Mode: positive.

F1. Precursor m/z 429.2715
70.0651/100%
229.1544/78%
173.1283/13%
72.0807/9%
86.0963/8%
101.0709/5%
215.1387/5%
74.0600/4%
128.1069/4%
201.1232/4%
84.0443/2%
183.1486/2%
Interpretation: Likely formula C20H36N4O6 ([M+H]+, ion C20H37N4O6+). Retention 4.0 min.
Structure candidates for C20H36N4O6 [M+H]+, most likely first: CCC(C)C(NC(=O)C1CCCN1C(=O)C(NC(=O)C(N)C(C)O)C(C)C)C(=O)O (in silico), p=9% | CC(C)CC(NC(=O)C1CCCN1C(=O)C(NC(=O)C(N)C(C)O)C(C)C)C(=O)O (in silico), p=3% | other, p=88%
Fragment ions: 70.0651 C4H8N+ | 72.0807 C4H10N+ | 74.0600 C3H8NO+ | 86.0963 C5H12N+ | 101.0709 C4H9N2O+ | 173.1283 C8H17N2O2+ | 215.1387 C10H19N2O3+ | 229.1544 C11H21N2O3+

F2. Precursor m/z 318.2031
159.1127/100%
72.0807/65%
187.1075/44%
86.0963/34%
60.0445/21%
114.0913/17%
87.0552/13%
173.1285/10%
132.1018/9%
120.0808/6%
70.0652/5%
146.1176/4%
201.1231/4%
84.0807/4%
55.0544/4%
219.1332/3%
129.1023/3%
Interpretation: Likely formula C14H27N3O5 ([M+H]+, ion C14H28N3O5+). Retention 3.9 min.
Structure candidates for C14H27N3O5 [M+H]+, most likely first: Ser-Val-Leu, CC(C)CC(NC(=O)C(NC(=O)C(N)CO)C(C)C)C(=O)O, p=15% | Ser-Val-Ile, CCC(C)C(NC(=O)C(NC(=O)C(N)CO)C(C)C)C(=O)O, p=12% | other, p=73%
Fragment ions: 60.0445 C2H6NO+ | 70.0652 C4H8N+ | 72.0807 C4H10N+ | 84.0807 C5H10N+ | 86.0963 C5H12N+ | 87.0552 C3H7N2O+ | 114.0913 C6H12NO+ | 120.0808 C8H10N+ | 132.1018 C6H14NO2+ | 146.1176 C7H16NO2+ | 159.1127 C7H15N2O2+ | 173.1285 C8H17N2O2+ | 187.1075 C8H15N2O3+ | 201.1231 C9H17N2O3+

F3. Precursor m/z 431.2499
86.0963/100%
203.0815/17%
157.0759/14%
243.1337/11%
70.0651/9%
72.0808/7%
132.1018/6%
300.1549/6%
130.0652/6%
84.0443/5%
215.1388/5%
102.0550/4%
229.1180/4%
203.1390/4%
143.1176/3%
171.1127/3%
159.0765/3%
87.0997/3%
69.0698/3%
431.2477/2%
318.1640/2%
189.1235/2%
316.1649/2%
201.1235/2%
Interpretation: Likely formula C19H34N4O7 ([M+H]+, ion C19H35N4O7+). Retention 4.0 min.
Fragment ions: 70.0651 C4H8N+ | 72.0808 C4H10N+ | 84.0443 C4H6NO+ | 86.0963 C5H12N+ | 102.0550 C4H8NO2+ | 130.0652 C9H8N+ | 132.1018 C6H14NO2+ | 157.0759 C10H9N2+ | 203.0815 C11H11N2O2+ | 215.1388 C10H19N2O3+ | 229.1180 C10H17N2O4+ | 243.1337 C11H19N2O4+ | 300.1549 C13H22N3O5+ | 431.2477 C19H35N4O7+ precursor

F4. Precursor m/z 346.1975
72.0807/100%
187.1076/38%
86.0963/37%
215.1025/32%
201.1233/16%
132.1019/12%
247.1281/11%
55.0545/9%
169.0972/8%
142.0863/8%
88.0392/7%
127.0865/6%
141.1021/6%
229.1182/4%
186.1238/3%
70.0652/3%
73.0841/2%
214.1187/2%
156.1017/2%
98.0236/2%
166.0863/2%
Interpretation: Likely formula C15H27N3O6 ([M+H]+, ion C15H28N3O6+). Retention 3.8 min.
Structure candidates for C15H27N3O6 [M+H]+, most likely first: Val-Asp-Ile, CCC(C)C(NC(=O)C(CC(=O)O)NC(=O)C(N)C(C)C)C(=O)O, p=9% | Val-Asp-Leu, CC(C)CC(NC(=O)C(CC(=O)O)NC(=O)C(N)C(C)C)C(=O)O, p=7% | other, p=84%
Fragment ions: 55.0545 C4H7+ | 72.0807 C4H10N+ | 86.0963 C5H12N+ | 88.0392 C3H6NO2+ | 127.0865 C6H11N2O+ | 132.1019 C6H14NO2+ | 141.1021 C7H13N2O+ | 142.0863 C7H12NO2+ | 169.0972 C8H13N2O2+ | 187.1076 C8H15N2O3+ | 201.1233 C9H17N2O3+ | 215.1025 C9H15N2O4+ | 229.1182 C10H17N2O4+ | 247.1281 C10H19N2O5+

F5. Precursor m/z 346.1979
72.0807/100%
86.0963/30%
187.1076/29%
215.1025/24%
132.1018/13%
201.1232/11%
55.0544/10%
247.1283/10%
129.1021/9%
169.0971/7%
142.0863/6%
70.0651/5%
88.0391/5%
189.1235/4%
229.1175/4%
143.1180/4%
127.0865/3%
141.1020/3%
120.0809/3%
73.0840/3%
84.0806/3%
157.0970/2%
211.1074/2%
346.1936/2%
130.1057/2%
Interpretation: Likely formula C15H27N3O6 ([M+H]+, ion C15H28N3O6+). Retention 3.9 min.
Structure candidates for C15H27N3O6 [M+H]+, most likely first: Val-Asp-Ile, CCC(C)C(NC(=O)C(CC(=O)O)NC(=O)C(N)C(C)C)C(=O)O, p=9% | Val-Asp-Leu, CC(C)CC(NC(=O)C(CC(=O)O)NC(=O)C(N)C(C)C)C(=O)O, p=7% | other, p=84%
Fragment ions: 55.0544 C4H7+ | 70.0651 C4H8N+ | 72.0807 C4H10N+ | 86.0963 C5H12N+ | 88.0391 C3H6NO2+ | 129.1021 C6H13N2O+ | 132.1018 C6H14NO2+ | 142.0863 C7H12NO2+ | 169.0971 C8H13N2O2+ | 187.1076 C8H15N2O3+ | 189.1235 C8H17N2O3+ | 201.1232 C9H17N2O3+ | 215.1025 C9H15N2O4+ | 229.1175 C10H17N2O4+ | 247.1283 C10H19N2O5+ | 346.1936 C15H28N3O6+ precursor

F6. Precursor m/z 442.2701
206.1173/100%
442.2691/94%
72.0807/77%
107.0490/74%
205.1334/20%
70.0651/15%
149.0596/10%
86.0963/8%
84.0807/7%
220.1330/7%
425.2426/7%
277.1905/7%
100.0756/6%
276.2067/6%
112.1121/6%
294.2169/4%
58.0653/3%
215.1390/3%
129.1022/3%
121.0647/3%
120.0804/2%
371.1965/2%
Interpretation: Likely formula C25H35N3O4 ([M+H]+, ion C25H36N3O4+). Retention 3.9 min.
Structure candidates for C25H35N3O4 [M+H]+, most likely first: NCCCCN(CCCNC(=O)CCc1ccc(O)cc1)C(=O)CCc1ccc(O)cc1 (in silico), p=17% | O=C(CCc1ccc(O)cc1)NCCCCNCCCNC(=O)CCc1ccc(O)cc1 (in silico), p=3% | other, p=80%
Fragment ions: 70.0651 C4H8N+ | 72.0807 C4H10N+ | 84.0807 C5H10N+ | 86.0963 C5H12N+ | 100.0756 C5H10NO+ | 107.0490 C7H7O+ | 112.1121 C7H14N+ | 149.0596 C9H9O2+ | 205.1334 C12H17N2O+ | 206.1173 C12H16NO2+ | 220.1330 C13H18NO2+ | 276.2067 C16H26N3O+ | 277.1905 C16H25N2O2+ | 294.2169 C16H28N3O2+ | 425.2426 C25H33N2O4+ | 442.2691 C25H36N3O4+ precursor

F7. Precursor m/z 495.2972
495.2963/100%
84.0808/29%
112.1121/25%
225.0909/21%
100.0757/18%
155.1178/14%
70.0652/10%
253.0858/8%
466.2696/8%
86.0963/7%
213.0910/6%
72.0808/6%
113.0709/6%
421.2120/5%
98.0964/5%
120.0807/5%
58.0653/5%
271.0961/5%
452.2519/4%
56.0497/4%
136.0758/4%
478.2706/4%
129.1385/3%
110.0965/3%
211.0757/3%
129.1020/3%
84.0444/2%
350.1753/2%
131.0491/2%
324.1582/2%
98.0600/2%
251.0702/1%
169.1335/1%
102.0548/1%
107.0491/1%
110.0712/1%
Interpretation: Likely formula C28H38N4O4 ([M+H]+, ion C28H39N4O4+). Retention 3.9 min.
Structure candidates for C28H38N4O4 [M+H]+, most likely first: O=C1CC2NCCCNCCCCN(CCCN1)C(=O)CCc1ccc(O)c(c1)Oc1ccc2cc1 (in silico), p=17% | O=C1CC2NCCCNCCCCN(CCCN1)C(=O)C(Cc1ccc(O)cc1)c1cc2ccc1O (in silico), p=3% | other, p=80%
Fragment ions: 56.0497 C3H6N+ | 58.0653 C3H8N+ | 70.0652 C4H8N+ | 72.0808 C4H10N+ | 84.0444 C4H6NO+ | 84.0808 C5H10N+ | 86.0963 C5H12N+ | 98.0600 C5H8NO+ | 98.0964 C6H12N+ | 100.0757 C5H10NO+ | 102.0548 C4H8NO2+ | 107.0491 C7H7O+ | 110.0712 C5H8N3+ | 110.0965 C7H12N+ | 112.1121 C7H14N+ | 113.0709 C5H9N2O+ | 120.0807 C8H10N+ | 129.1020 C6H13N2O+ | 129.1385 C7H17N2+ | 131.0491 C9H7O+ | 136.0758 C8H10NO+ | 155.1178 C8H15N2O+ | 169.1335 C9H17N2O+ | 211.0757 C14H11O2+ | 213.0910 C14H13O2+ | 225.0909 C15H13O2+ | 251.0702 C16H11O3+ | 253.0858 C16H13O3+ | 271.0961 C16H15O4+ | 324.1582 C20H22NO3+ | 350.1753 C22H24NO3+ | 421.2120 C25H29N2O4+ | 466.2696 C27H36N3O4+ | 478.2706 C28H36N3O4+ | 495.2963 C28H39N4O4+ precursor

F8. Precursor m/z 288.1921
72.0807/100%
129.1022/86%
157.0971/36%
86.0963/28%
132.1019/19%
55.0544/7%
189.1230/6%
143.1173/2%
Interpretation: Likely formula C13H25N3O4 ([M+H]+, ion C13H26N3O4+). Retention 3.9 min.
Structure candidates for C13H25N3O4 [M+H]+, most likely first: Gly-Val-Leu, CC(C)CC(NC(=O)C(NC(=O)CN)C(C)C)C(=O)O, p=32% | Gly-Val-Ile, CCC(C)C(NC(=O)C(NC(=O)CN)C(C)C)C(=O)O, p=7% | other, p=61%
Fragment ions: 55.0544 C4H7+ | 72.0807 C4H10N+ | 86.0963 C5H12N+ | 129.1022 C6H13N2O+ | 132.1019 C6H14NO2+ | 157.0971 C7H13N2O2+ | 189.1230 C8H17N2O3+

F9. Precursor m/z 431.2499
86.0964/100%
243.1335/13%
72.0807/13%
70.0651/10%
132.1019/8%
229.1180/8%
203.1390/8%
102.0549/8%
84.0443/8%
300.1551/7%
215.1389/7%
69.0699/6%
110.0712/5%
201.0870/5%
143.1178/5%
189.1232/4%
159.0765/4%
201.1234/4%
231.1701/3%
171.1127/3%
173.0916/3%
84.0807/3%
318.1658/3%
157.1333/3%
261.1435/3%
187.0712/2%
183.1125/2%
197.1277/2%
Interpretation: Likely formula C19H34N4O7 ([M+H]+, ion C19H35N4O7+). Retention 3.9 min.
Fragment ions: 69.0699 C5H9+ | 70.0651 C4H8N+ | 72.0807 C4H10N+ | 84.0443 C4H6NO+ | 86.0964 C5H12N+ | 102.0549 C4H8NO2+ | 110.0712 C5H8N3+ | 132.1019 C6H14NO2+ | 143.1178 C7H15N2O+ | 189.1232 C8H17N2O3+ | 201.0870 C8H13N2O4+ | 203.1390 C9H19N2O3+ | 215.1389 C10H19N2O3+ | 229.1180 C10H17N2O4+ | 243.1335 C11H19N2O4+ | 300.1551 C13H22N3O5+

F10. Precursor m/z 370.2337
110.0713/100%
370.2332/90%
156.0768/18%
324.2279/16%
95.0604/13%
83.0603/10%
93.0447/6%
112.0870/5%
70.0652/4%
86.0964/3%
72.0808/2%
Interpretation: Best ion formula, uncertain: C18H32N3O5+. Retention 3.9 min.
Fragment ions: 70.0652 C4H8N+ | 83.0603 C4H7N2+ | 93.0447 C5H5N2+ | 95.0604 C5H7N2+ | 110.0713 C5H8N3+ | 112.0870 C5H10N3+ | 156.0768 C6H10N3O2+ | 324.2279 C17H30N3O3+ | 370.2332 C18H32N3O5+ precursor

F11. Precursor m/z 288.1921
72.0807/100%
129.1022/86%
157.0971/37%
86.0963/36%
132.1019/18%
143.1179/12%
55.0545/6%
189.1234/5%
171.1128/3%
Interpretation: Likely formula C13H25N3O4 ([M+H]+, ion C13H26N3O4+). Class: Carboxylic acids and derivatives. Retention 3.8 min.
Structure candidates for C13H25N3O4 [M+H]+, most likely first: Gly-Val-Leu, CC(C)CC(NC(=O)C(NC(=O)CN)C(C)C)C(=O)O, p=32% | Gly-Val-Ile, CCC(C)C(NC(=O)C(NC(=O)CN)C(C)C)C(=O)O, p=7% | other, p=61%
Fragment ions: 55.0545 C4H7+ | 72.0807 C4H10N+ | 86.0963 C5H12N+ | 129.1022 C6H13N2O+ | 132.1019 C6H14NO2+ | 143.1179 C7H15N2O+ | 157.0971 C7H13N2O2+ | 189.1234 C8H17N2O3+

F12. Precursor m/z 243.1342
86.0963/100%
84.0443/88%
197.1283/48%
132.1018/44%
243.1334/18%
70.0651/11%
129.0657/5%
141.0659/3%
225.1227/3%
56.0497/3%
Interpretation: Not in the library, but it fragments like Pyroglutamylvaline (CC(C)C(NC(=O)C1CCC(=O)N1)C(=O)O) offset by +14.0157 = +CH2. (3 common, 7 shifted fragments) Ion C11H19N2O4+, neutral C11H18N2O4. Suggests one more CH2 (methylated form or homolog). The scaffold is a hypothesis. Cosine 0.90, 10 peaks. Retention 3.9 min.
Fragment ions: 56.0497 C3H6N+ | 70.0651 C4H8N+ | 84.0443 C4H6NO+ | 86.0963 C5H12N+ | 129.0657 C5H9N2O2+ | 132.1018 C6H14NO2+ | 197.1283 C10H17N2O2+ | 225.1227 C11H17N2O3+ | 243.1334 C11H19N2O4+ precursor

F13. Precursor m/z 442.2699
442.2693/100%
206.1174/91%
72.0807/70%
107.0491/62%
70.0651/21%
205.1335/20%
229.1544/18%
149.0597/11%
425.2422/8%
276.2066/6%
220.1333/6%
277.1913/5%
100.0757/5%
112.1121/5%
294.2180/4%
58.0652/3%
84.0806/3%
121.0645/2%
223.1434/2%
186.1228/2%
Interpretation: Likely formula C25H35N3O4 ([M+H]+, ion C25H36N3O4+). Class: Phenols. Retention 4.0 min.
Structure candidates for C25H35N3O4 [M+H]+, most likely first: NCCCCN(CCCNC(=O)CCc1ccc(O)cc1)C(=O)CCc1ccc(O)cc1 (in silico), p=17% | O=C(CCc1ccc(O)cc1)NCCCCNCCCNC(=O)CCc1ccc(O)cc1 (in silico), p=3% | other, p=80%
Fragment ions: 70.0651 C4H8N+ | 72.0807 C4H10N+ | 100.0757 C5H10NO+ | 107.0491 C7H7O+ | 112.1121 C7H14N+ | 149.0597 C9H9O2+ | 205.1335 C12H17N2O+ | 206.1174 C12H16NO2+ | 220.1333 C13H18NO2+ | 229.1544 C11H21N2O3+ | 276.2066 C16H26N3O+ | 277.1913 C16H25N2O2+ | 294.2180 C16H28N3O2+ | 425.2422 C25H33N2O4+ | 442.2693 C25H36N3O4+ precursor

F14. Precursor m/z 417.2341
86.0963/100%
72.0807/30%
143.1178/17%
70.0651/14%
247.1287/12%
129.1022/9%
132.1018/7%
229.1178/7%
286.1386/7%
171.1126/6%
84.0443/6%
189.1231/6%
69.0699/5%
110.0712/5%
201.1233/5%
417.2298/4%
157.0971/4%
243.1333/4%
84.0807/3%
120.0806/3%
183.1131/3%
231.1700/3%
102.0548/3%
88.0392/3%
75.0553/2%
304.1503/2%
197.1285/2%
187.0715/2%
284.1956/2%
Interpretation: Likely formula C18H32N4O7 ([M+H]+, ion C18H33N4O7+). Class: Polypeptides. Retention 3.9 min.
Fragment ions: 69.0699 C5H9+ | 70.0651 C4H8N+ | 72.0807 C4H10N+ | 84.0443 C4H6NO+ | 86.0963 C5H12N+ | 110.0712 C5H8N3+ | 129.1022 C6H13N2O+ | 132.1018 C6H14NO2+ | 143.1178 C7H15N2O+ | 171.1126 C8H15N2O2+ | 189.1231 C8H17N2O3+ | 201.1233 C9H17N2O3+ | 229.1178 C10H17N2O4+ | 247.1287 C10H19N2O5+ | 286.1386 C12H20N3O5+ | 417.2298 C18H33N4O7+ precursor

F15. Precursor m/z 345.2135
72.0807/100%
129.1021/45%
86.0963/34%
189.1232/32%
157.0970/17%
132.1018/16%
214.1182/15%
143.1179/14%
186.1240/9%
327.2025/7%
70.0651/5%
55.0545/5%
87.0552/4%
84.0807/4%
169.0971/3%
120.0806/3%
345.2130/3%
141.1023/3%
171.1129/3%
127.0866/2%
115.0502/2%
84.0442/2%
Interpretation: Likely formula C15H28N4O5 ([M+H]+, ion C15H29N4O5+). Class: Polypeptides. Retention 3.9 min.
Fragment ions: 55.0545 C4H7+ | 70.0651 C4H8N+ | 72.0807 C4H10N+ | 86.0963 C5H12N+ | 87.0552 C3H7N2O+ | 129.1021 C6H13N2O+ | 132.1018 C6H14NO2+ | 143.1179 C7H15N2O+ | 157.0970 C7H13N2O2+ | 186.1240 C8H16N3O2+ | 189.1232 C8H17N2O3+ | 214.1182 C9H16N3O3+ | 327.2025 C15H27N4O4+ | 345.2130 C15H29N4O5+ precursor

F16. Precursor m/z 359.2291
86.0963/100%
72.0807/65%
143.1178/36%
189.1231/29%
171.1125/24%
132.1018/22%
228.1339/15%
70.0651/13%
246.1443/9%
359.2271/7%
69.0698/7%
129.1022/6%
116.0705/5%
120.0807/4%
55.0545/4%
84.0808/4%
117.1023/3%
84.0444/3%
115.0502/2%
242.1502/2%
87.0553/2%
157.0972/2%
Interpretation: Likely formula C16H30N4O5 ([M+H]+, ion C16H31N4O5+). Retention 3.9 min.
Fragment ions: 55.0545 C4H7+ | 69.0698 C5H9+ | 70.0651 C4H8N+ | 72.0807 C4H10N+ | 86.0963 C5H12N+ | 116.0705 C5H10NO2+ | 120.0807 C8H10N+ | 129.1022 C6H13N2O+ | 132.1018 C6H14NO2+ | 143.1178 C7H15N2O+ | 171.1125 C8H15N2O2+ | 189.1231 C8H17N2O3+ | 228.1339 C10H18N3O3+ | 246.1443 C10H20N3O4+ | 359.2271 C16H31N4O5+ precursor

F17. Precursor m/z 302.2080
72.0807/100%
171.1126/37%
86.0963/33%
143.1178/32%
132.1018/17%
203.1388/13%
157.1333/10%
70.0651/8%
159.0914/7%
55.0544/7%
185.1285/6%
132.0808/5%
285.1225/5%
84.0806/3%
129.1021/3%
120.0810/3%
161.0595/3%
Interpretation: Likely formula C14H27N3O4 ([M+H]+, ion C14H28N3O4+). Retention 3.9 min.
Structure candidates for C14H27N3O4 [M+H]+, most likely first: Ala-Val-Ile, CCC(C)C(NC(=O)C(NC(=O)C(C)N)C(C)C)C(=O)O, p=17% | Ala-Val-Leu, CC(C)CC(NC(=O)C(NC(=O)C(C)N)C(C)C)C(=O)O, p=12% | other, p=71%
Fragment ions: 55.0544 C4H7+ | 70.0651 C4H8N+ | 72.0807 C4H10N+ | 86.0963 C5H12N+ | 132.0808 C9H10N+ | 132.1018 C6H14NO2+ | 143.1178 C7H15N2O+ | 157.1333 C8H17N2O+ | 159.0914 C10H11N2+ | 171.1126 C8H15N2O2+ | 185.1285 C9H17N2O2+ | 203.1388 C9H19N2O3+

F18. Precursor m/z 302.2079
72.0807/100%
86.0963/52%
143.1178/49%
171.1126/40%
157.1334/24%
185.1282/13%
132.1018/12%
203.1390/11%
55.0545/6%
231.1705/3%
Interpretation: Likely formula C14H27N3O4 ([M+H]+, ion C14H28N3O4+). Retention 3.9 min.
Structure candidates for C14H27N3O4 [M+H]+, most likely first: Ala-Val-Ile, CCC(C)C(NC(=O)C(NC(=O)C(C)N)C(C)C)C(=O)O, p=17% | Ala-Val-Leu, CC(C)CC(NC(=O)C(NC(=O)C(C)N)C(C)C)C(=O)O, p=12% | other, p=71%
Fragment ions: 55.0545 C4H7+ | 72.0807 C4H10N+ | 86.0963 C5H12N+ | 132.1018 C6H14NO2+ | 143.1178 C7H15N2O+ | 157.1334 C8H17N2O+ | 171.1126 C8H15N2O2+ | 185.1282 C9H17N2O2+ | 203.1390 C9H19N2O3+

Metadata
Source: Mus musculus
Acquired on: Q Exactive
Title: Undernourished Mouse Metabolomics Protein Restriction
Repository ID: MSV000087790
